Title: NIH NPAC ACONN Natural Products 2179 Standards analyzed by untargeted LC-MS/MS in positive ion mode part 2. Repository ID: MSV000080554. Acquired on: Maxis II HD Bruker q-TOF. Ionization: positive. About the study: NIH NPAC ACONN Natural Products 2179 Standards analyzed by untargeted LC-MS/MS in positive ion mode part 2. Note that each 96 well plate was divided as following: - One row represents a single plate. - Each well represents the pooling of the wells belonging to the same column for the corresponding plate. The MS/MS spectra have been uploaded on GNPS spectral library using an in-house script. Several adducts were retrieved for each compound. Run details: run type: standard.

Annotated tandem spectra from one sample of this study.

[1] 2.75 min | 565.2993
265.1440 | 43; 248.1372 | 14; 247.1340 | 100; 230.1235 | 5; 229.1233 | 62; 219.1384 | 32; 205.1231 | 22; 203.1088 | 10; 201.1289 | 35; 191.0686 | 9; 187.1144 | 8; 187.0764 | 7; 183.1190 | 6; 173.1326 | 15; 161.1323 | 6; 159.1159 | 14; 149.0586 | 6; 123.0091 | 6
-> Composition C30H45O10+; not identified further. Likely class: Prenol lipids.

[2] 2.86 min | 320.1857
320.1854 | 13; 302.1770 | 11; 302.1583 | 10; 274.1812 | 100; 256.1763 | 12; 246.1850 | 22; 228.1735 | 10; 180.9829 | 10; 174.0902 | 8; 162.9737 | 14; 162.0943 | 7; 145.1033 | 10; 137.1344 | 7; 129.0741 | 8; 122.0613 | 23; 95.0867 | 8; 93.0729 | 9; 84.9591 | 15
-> Composition C18H26NO4+; not identified further.

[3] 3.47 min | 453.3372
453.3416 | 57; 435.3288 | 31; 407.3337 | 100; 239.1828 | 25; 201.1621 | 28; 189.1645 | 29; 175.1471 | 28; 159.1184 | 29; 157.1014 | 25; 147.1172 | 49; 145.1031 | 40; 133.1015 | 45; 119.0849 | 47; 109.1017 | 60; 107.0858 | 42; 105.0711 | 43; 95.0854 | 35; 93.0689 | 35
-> Composition C30H45O3+; not identified further. Likely class: Prenol lipids.

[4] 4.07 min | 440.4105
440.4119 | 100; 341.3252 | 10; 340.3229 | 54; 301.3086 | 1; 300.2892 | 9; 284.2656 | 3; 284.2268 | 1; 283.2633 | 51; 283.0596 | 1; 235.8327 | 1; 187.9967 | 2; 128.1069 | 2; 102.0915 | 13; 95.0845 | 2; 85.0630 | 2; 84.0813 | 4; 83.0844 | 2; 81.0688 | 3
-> C27H54NO3+; most likely C27H53NO3 as [M+H]+. No structure assigned.
Possible structures for C27H53NO3 [M+H]+ (probability): CCCCCCCCCCCCCCCC(=O)OCCN1C(C)(C)CC(O)CC1(C)C (in silico) 0.20 | not listed 0.80

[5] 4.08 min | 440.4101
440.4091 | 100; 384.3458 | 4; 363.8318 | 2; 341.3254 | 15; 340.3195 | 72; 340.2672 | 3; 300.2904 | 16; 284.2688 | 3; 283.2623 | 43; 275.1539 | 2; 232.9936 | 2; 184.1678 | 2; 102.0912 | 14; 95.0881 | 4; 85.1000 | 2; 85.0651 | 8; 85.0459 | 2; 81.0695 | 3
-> C27H54NO3+; most likely C27H53NO3 as [M+H]+. No structure assigned.
Possible structures for C27H53NO3 [M+H]+ (probability): CCCCCCCCCCCCCCCC(=O)OCCN1C(C)(C)CC(O)CC1(C)C (in silico) 0.20 | not listed 0.80
